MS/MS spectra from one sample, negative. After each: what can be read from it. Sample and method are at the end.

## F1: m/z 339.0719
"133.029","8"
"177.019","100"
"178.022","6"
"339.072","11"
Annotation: C15H16O9, seen as [M-H]-. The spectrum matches Esculin, O=c1ccc2cc(OC3OC(CO)C(O)C(O)C3O)c(O)cc2o1 (MSI level 2). The isomer Cichoriin (O=c1ccc2cc(O)c(OC3OC(CO)C(O)C(O)C3O)cc2o1) fits about as well. CE 27.5.
Peak formulas, by exact mass: m/z 339.072 C15H15O9- (precursor) | m/z 177.019 C9H5O4- | m/z 133.029 C8H5O2-

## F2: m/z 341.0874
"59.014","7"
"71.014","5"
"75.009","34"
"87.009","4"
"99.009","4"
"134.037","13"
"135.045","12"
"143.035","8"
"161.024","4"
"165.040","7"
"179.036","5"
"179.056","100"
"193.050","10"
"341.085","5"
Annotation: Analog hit: 2-[(E)-3-(3,4-dihydroxyphenyl)prop-2-enoyl]oxy-3,4-dihydroxy-2-methylbutanoic acid | CC(OC(=O)C=Cc1ccc(O)c(O)c1)(C(=O)O)C(O)CO | [M-H]- | delta +30.0106 | +CH2O. Formula C15H18O9, [M-H]-. The link is tentative. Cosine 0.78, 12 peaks. CE 27.5.
Peak formulas, by exact mass: m/z 341.085 C15H17O9- (precursor) | m/z 179.056 C6H11O6- | m/z 179.036 C9H7O4- | m/z 161.024 C9H5O3- | m/z 135.045 C8H7O2- | m/z 134.037 C8H6O2-• | m/z 87.009 C3H3O3- | m/z 75.009 C2H3O3- | m/z 71.014 C3H3O2- | m/z 59.014 C2H3O2-

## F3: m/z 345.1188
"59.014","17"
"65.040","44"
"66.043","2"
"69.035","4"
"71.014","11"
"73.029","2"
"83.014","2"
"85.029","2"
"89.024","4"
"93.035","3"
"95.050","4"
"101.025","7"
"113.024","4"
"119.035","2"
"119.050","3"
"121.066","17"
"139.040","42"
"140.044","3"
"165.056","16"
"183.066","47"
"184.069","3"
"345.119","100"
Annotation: Likely formula C15H22O9 ([M-H]-, ion C15H21O9-). Estimated probability 1.00. CE 27.5.
Peak formulas, by exact mass: m/z 345.119 C15H21O9- (precursor) | m/z 183.066 C9H11O4- | m/z 165.056 C9H9O3- | m/z 139.040 C7H7O3- | m/z 121.066 C8H9O- | m/z 119.050 C8H7O- | m/z 119.035 C4H7O4- | m/z 113.024 C5H5O3- | m/z 101.025 C4H5O3- | m/z 95.050 C6H7O- | m/z 93.035 C6H5O- | m/z 89.024 C3H5O3- | m/z 85.029 C4H5O2- | m/z 83.014 C4H3O2- | m/z 73.029 C3H5O2- | m/z 71.014 C3H3O2- | m/z 69.035 C4H5O- | m/z 65.040 C5H5- | m/z 59.014 C2H3O2-
Chance of each structure for C15H22O9 [M-H]-: 8-epi-Grandifloric acid, O=C(O)C1CCC2C=COC(OC3OC(CO)C(O)C(O)C3O)C21 (0.13) | other (0.87)

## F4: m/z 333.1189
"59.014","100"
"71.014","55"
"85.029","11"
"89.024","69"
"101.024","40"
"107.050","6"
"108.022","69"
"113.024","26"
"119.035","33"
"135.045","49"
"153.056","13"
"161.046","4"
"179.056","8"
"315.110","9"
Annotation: Level 3: related to the [M-H]- ion of Hydroxytyrosol 1-O-glucoside, OCC1OC(OCCc2ccc(O)c(O)c2)C(O)C(O)C1O, with +H2O (+18.0106 Da). Ion formula C14H21O9-. Probably water added: a hydrated form, or a less dehydrated ion of the same compound; the site is not known. The formula is firmer than the structure. CE 27.5.
Peak formulas, by exact mass: m/z 315.110 C14H19O8- (H2O lost) | m/z 179.056 C6H11O6- | m/z 161.046 C6H9O5- | m/z 153.056 C8H9O3- | m/z 135.045 C8H7O2- | m/z 119.035 C4H7O4- | m/z 113.024 C5H5O3- | m/z 101.024 C4H5O3- | m/z 89.024 C3H5O3- | m/z 85.029 C4H5O2- | m/z 71.014 C3H3O2- | m/z 59.014 C2H3O2-

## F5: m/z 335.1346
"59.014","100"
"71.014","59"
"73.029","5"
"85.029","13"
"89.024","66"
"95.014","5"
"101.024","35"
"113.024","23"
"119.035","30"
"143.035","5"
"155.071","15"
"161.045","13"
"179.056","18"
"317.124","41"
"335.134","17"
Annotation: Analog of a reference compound (CC1=C(COC2OC(CO)C(O)C(O)C2O)C(C(CO)C(=O)O)CC1); mass difference -26.0157, -C2H2. So [M-H]- of C14H24O9. Probably C2H2 fewer; the site is not known. CE 27.5.
Peak formulas, by exact mass: m/z 335.134 C14H23O9- (precursor) | m/z 179.056 C6H11O6- | m/z 161.045 C6H9O5- | m/z 155.071 C8H11O3- | m/z 143.035 C6H7O4- | m/z 119.035 C4H7O4- | m/z 113.024 C5H5O3- | m/z 101.024 C4H5O3- | m/z 95.014 C5H3O2- | m/z 89.024 C3H5O3- | m/z 85.029 C4H5O2- | m/z 73.029 C3H5O2- | m/z 71.014 C3H3O2- | m/z 59.014 C2H3O2-

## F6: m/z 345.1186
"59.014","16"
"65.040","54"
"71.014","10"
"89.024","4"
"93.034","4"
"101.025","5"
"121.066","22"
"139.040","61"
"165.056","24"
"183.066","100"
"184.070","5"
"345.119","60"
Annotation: Likely formula C15H22O9 ([M-H]-, ion C15H21O9-). Estimated probability 1.00. CE 27.5.
Peak formulas, by exact mass: m/z 345.119 C15H21O9- (precursor) | m/z 183.066 C9H11O4- | m/z 165.056 C9H9O3- | m/z 139.040 C7H7O3- | m/z 121.066 C8H9O- | m/z 101.025 C4H5O3- | m/z 93.034 C6H5O- | m/z 89.024 C3H5O3- | m/z 71.014 C3H3O2- | m/z 65.040 C5H5- | m/z 59.014 C2H3O2-
Chance of each structure for C15H22O9 [M-H]-: 8-epi-Grandifloric acid, O=C(O)C1CCC2C=COC(OC3OC(CO)C(O)C(O)C3O)C21 (0.13) | other (0.87)

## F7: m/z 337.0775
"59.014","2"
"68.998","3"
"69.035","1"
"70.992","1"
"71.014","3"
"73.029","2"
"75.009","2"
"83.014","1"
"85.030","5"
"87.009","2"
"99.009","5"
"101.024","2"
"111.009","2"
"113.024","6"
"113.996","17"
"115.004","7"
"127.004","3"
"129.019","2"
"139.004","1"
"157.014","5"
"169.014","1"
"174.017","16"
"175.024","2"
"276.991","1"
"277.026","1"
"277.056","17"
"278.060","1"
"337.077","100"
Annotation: [M-H]-, C12H18O11, O=C1OC(C(O)CO)C(O)=C1OC1OC(CO)C(O)C(O)C1O, ascorbyl glucoside [level 2] No standard was run, so an isomer is possible. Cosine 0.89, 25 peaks. CE 27.5.
Peak formulas, by exact mass: m/z 337.077 C12H17O11- (precursor) | m/z 174.017 C6H6O6-• | m/z 169.014 C7H5O5- | m/z 157.014 C6H5O5- | m/z 129.019 C5H5O4- | m/z 127.004 C5H3O4- | m/z 115.004 C4H3O4- | m/z 113.996 C4H2O4-• | m/z 113.024 C5H5O3- | m/z 111.009 C5H3O3- | m/z 101.024 C4H5O3- | m/z 99.009 C4H3O3- | m/z 87.009 C3H3O3- | m/z 85.030 C4H5O2- | m/z 83.014 C4H3O2- | m/z 75.009 C2H3O3- | m/z 73.029 C3H5O2- | m/z 71.014 C3H3O2- | m/z 69.035 C4H5O- | m/z 68.998 C3HO2- | m/z 59.014 C2H3O2-

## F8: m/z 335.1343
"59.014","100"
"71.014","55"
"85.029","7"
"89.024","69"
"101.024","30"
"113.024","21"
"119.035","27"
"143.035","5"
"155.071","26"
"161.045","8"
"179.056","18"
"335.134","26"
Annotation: Likely formula C14H24O9 ([M-H]-, ion C14H23O9-). Estimated probability 0.99. CE 27.5.
Peak formulas, by exact mass: m/z 335.134 C14H23O9- (precursor) | m/z 179.056 C6H11O6- | m/z 161.045 C6H9O5- | m/z 155.071 C8H11O3- | m/z 143.035 C6H7O4- | m/z 119.035 C4H7O4- | m/z 113.024 C5H5O3- | m/z 101.024 C4H5O3- | m/z 89.024 C3H5O3- | m/z 85.029 C4H5O2- | m/z 71.014 C3H3O2- | m/z 59.014 C2H3O2-

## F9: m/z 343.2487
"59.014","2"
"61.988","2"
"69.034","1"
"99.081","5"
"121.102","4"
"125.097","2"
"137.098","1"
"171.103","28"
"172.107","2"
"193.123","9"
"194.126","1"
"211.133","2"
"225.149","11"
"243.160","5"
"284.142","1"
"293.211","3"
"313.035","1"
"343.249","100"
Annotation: Composition C19H35O5-; not identified further. Estimated probability 1.00. CE 27.5.
Peak formulas, by exact mass: m/z 343.249 C19H35O5- (precursor) | m/z 243.160 C13H23O4- | m/z 225.149 C13H21O3- | m/z 171.103 C9H15O3- | m/z 137.098 C9H13O- | m/z 125.097 C8H13O- | m/z 121.102 C9H13- | m/z 99.081 C6H11O- | m/z 69.034 C4H5O- | m/z 59.014 C2H3O2-

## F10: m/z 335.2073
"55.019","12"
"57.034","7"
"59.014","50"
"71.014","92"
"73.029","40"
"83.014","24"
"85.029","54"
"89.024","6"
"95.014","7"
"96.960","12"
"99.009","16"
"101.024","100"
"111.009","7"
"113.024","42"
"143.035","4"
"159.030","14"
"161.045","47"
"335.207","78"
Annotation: Likely formula C16H32O7 ([M-H]-, ion C16H31O7-). Estimated probability 0.99. CE 27.5.
Peak formulas, by exact mass: m/z 335.207 C16H31O7- (precursor) | m/z 161.045 C6H9O5- | m/z 159.030 C6H7O5- | m/z 143.035 C6H7O4- | m/z 113.024 C5H5O3- | m/z 111.009 C5H3O3- | m/z 101.024 C4H5O3- | m/z 99.009 C4H3O3- | m/z 95.014 C5H3O2- | m/z 89.024 C3H5O3- | m/z 85.029 C4H5O2- | m/z 83.014 C4H3O2- | m/z 73.029 C3H5O2- | m/z 71.014 C3H3O2- | m/z 59.014 C2H3O2- | m/z 57.034 C3H5O- | m/z 55.019 C3H3O-

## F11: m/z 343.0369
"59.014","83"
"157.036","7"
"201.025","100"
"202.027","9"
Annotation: No annotation. CE 27.5.

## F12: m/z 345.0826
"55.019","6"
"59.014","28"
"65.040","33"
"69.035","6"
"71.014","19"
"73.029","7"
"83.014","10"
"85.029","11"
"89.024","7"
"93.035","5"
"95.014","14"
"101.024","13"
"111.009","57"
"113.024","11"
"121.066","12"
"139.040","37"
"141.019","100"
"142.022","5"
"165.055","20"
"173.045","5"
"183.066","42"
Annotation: Likely formula C14H18O10 ([M-H]-, ion C14H17O10-). Estimated probability 0.94. CE 27.5.
Peak formulas, by exact mass: m/z 183.066 C9H11O4- | m/z 173.045 C7H9O5- | m/z 165.055 C9H9O3- | m/z 141.019 C6H5O4- | m/z 139.040 C7H7O3- | m/z 121.066 C8H9O- | m/z 113.024 C5H5O3- | m/z 111.009 C5H3O3- | m/z 101.024 C4H5O3- | m/z 95.014 C5H3O2- | m/z 93.035 C6H5O- | m/z 89.024 C3H5O3- | m/z 85.029 C4H5O2- | m/z 83.014 C4H3O2- | m/z 73.029 C3H5O2- | m/z 71.014 C3H3O2- | m/z 69.035 C4H5O- | m/z 65.040 C5H5- | m/z 59.014 C2H3O2- | m/z 55.019 C3H3O-
Chance of each structure for C14H18O10 [M-H]-: CC(=O)OCC1OC(Oc2c(CO)occc2=O)C(O)C(O)C1O (in silico) (0.13) | other (0.87)

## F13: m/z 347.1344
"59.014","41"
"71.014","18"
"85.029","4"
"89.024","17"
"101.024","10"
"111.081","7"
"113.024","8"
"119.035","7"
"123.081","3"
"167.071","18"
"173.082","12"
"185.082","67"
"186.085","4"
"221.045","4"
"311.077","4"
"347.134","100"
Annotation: Likely formula C15H24O9 ([M-H]-, ion C15H23O9-). Estimated probability 0.97. CE 27.5.
Peak formulas, by exact mass: m/z 347.134 C15H23O9- (precursor) | m/z 185.082 C9H13O4- | m/z 173.082 C8H13O4- | m/z 167.071 C9H11O3- | m/z 123.081 C8H11O- | m/z 119.035 C4H7O4- | m/z 113.024 C5H5O3- | m/z 111.081 C7H11O- | m/z 101.024 C4H5O3- | m/z 89.024 C3H5O3- | m/z 85.029 C4H5O2- | m/z 71.014 C3H3O2- | m/z 59.014 C2H3O2-
Chance of each structure for C15H24O9 [M-H]-: O=C(O)C1CCC2CCOC(OC3OC(CO)C(O)C(O)C3O)C21 (in silico) (0.11) | other (0.89)

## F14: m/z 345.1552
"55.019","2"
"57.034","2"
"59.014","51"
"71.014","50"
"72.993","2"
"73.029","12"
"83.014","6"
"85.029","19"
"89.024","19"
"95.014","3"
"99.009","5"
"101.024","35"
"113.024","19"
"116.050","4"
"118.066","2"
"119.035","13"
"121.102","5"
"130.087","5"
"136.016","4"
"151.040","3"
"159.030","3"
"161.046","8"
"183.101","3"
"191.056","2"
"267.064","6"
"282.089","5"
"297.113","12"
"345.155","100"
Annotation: Likely formula C16H26O8 ([M-H]-, ion C16H25O8-). Estimated probability 0.97. CE 27.5.
Peak formulas, by exact mass: m/z 345.155 C16H25O8- (precursor) | m/z 161.046 C6H9O5- | m/z 159.030 C6H7O5- | m/z 151.040 C8H7O3- | m/z 121.102 C9H13- | m/z 119.035 C4H7O4- | m/z 113.024 C5H5O3- | m/z 101.024 C4H5O3- | m/z 99.009 C4H3O3- | m/z 95.014 C5H3O2- | m/z 89.024 C3H5O3- | m/z 85.029 C4H5O2- | m/z 83.014 C4H3O2- | m/z 73.029 C3H5O2- | m/z 72.993 C2HO3- | m/z 71.014 C3H3O2- | m/z 59.014 C2H3O2- | m/z 57.034 C3H5O- | m/z 55.019 C3H3O-

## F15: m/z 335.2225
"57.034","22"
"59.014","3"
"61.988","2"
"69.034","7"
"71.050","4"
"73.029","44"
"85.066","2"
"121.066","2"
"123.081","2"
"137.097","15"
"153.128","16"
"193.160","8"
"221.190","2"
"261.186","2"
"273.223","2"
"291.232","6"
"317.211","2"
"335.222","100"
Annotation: Likely formula C20H32O4 ([M-H]-, ion C20H31O4-). Estimated probability 0.99. CE 27.5.
Peak formulas, by exact mass: m/z 335.222 C20H31O4- (precursor) | m/z 273.223 C19H29O- (CH2O3 lost) | m/z 261.186 C17H25O2- (C3H6O2 lost) | m/z 193.160 C13H21O- | m/z 153.128 C10H17O- | m/z 137.097 C9H13O- | m/z 123.081 C8H11O- | m/z 121.066 C8H9O- | m/z 85.066 C5H9O- | m/z 73.029 C3H5O2- | m/z 71.050 C4H7O- | m/z 69.034 C4H5O- | m/z 59.014 C2H3O2- | m/z 57.034 C3H5O-
Chance of each structure for C20H32O4 [M-H]-: CC1=CCCC(C)(O)C2CC(CCC(C)C(=O)CC1)C(C)C(=O)O2 (0.25) | Dihydroflexibilide, CC1=CCCC(C)(O)C2CC(CCC3(C)OC3CC1)C(C)C(=O)O2 (0.22) | CC1CCC2(C)CCC3(O)C(C)C(=O)OC(CC(C)CC(=O)C1)C23 (0.06) | CC1=CCCC2(C)OC2CC(C(C)C(=O)O)CCC(C)C(=O)CC1 (in silico) (0.04) | other (0.43)

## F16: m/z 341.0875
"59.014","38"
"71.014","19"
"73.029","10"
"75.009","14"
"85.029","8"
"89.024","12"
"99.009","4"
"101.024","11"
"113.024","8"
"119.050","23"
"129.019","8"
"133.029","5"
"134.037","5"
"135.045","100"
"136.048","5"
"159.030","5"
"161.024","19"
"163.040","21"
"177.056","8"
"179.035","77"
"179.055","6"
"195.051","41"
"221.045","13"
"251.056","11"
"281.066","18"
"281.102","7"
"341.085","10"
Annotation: Precursor ion composition C15H17O9-; no structure assigned. CE 27.5.
Peak formulas, by exact mass: m/z 341.085 C15H17O9- (precursor) | m/z 251.056 C12H11O6- (C3H6O3 lost) | m/z 221.045 C11H9O5- | m/z 195.051 C6H11O7- | m/z 179.035 C9H7O4- | m/z 177.056 C10H9O3- | m/z 163.040 C9H7O3- | m/z 161.024 C9H5O3- | m/z 159.030 C6H7O5- | m/z 135.045 C8H7O2- | m/z 133.029 C8H5O2- | m/z 129.019 C5H5O4- | m/z 119.050 C8H7O- | m/z 113.024 C5H5O3- | m/z 101.024 C4H5O3- | m/z 99.009 C4H3O3- | m/z 89.024 C3H5O3- | m/z 85.029 C4H5O2- | m/z 75.009 C2H3O3- | m/z 73.029 C3H5O2- | m/z 71.014 C3H3O2- | m/z 59.014 C2H3O2-

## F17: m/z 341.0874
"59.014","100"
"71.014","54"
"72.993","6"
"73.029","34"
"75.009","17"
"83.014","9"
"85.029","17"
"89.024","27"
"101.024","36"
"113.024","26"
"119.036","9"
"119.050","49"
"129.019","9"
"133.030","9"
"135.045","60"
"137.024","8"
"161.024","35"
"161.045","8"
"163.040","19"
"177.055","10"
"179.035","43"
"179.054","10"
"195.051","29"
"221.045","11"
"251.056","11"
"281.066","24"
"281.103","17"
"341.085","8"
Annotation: Composition C15H17O9-; not identified further. Estimated probability 0.99. CE 27.5.
Peak formulas, by exact mass: m/z 341.085 C15H17O9- (precursor) | m/z 251.056 C12H11O6- (C3H6O3 lost) | m/z 195.051 C6H11O7- | m/z 179.035 C9H7O4- | m/z 177.055 C10H9O3- | m/z 163.040 C9H7O3- | m/z 161.024 C9H5O3- | m/z 137.024 C7H5O3- | m/z 135.045 C8H7O2- | m/z 133.030 C8H5O2- | m/z 129.019 C5H5O4- | m/z 119.050 C8H7O- | m/z 119.036 C4H7O4- | m/z 113.024 C5H5O3- | m/z 101.024 C4H5O3- | m/z 89.024 C3H5O3- | m/z 85.029 C4H5O2- | m/z 83.014 C4H3O2- | m/z 75.009 C2H3O3- | m/z 73.029 C3H5O2- | m/z 72.993 C2HO3- | m/z 71.014 C3H3O2- | m/z 59.014 C2H3O2-

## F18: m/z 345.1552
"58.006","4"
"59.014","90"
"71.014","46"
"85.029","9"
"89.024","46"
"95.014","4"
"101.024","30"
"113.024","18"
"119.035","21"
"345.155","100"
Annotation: Likely formula C16H26O8 ([M-H]-, ion C16H25O8-). Estimated probability 0.99. CE 27.5.
Peak formulas, by exact mass: m/z 345.155 C16H25O8- (precursor) | m/z 119.035 C4H7O4- | m/z 113.024 C5H5O3- | m/z 101.024 C4H5O3- | m/z 95.014 C5H3O2- | m/z 89.024 C3H5O3- | m/z 85.029 C4H5O2- | m/z 71.014 C3H3O2- | m/z 59.014 C2H3O2-

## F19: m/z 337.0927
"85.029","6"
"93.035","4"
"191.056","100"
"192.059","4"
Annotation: [M-H]- of C16H18O8. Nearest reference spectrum 1,3,4-trihydroxy-5-[(E)-3-(4-hydroxyphenyl)prop-2-enoyl]oxycyclohexane-1-carboxylic acid, O=C(C=Cc1ccc(O)cc1)OC1CC(O)(C(=O)O)CC(O)C1O; the fit is partial, so an isomer is as likely. CE 27.5.
Peak formulas, by exact mass: m/z 191.056 C7H11O6- | m/z 93.035 C6H5O-

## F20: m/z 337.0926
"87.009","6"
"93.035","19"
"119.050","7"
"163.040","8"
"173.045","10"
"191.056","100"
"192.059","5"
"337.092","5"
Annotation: Putatively 1,3,4-trihydroxy-5-[(E)-3-(4-hydroxyphenyl)prop-2-enoyl]oxycyclohexane-1-carboxylic acid (C16H18O8, [M-H]-): O(C(=O)C=Cc1ccc(O)cc1)C1CC(O)(C(=O)O)CC(O)C1O. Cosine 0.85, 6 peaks. CE 27.5.
Peak formulas, by exact mass: m/z 337.092 C16H17O8- (precursor) | m/z 191.056 C7H11O6- quinate | m/z 173.045 C7H9O5- | m/z 163.040 C9H7O3- coumarate | m/z 93.035 C6H5O-

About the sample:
Organism listed for the study: Forsythia viridissima
Acquired on: Q Exactive
Project: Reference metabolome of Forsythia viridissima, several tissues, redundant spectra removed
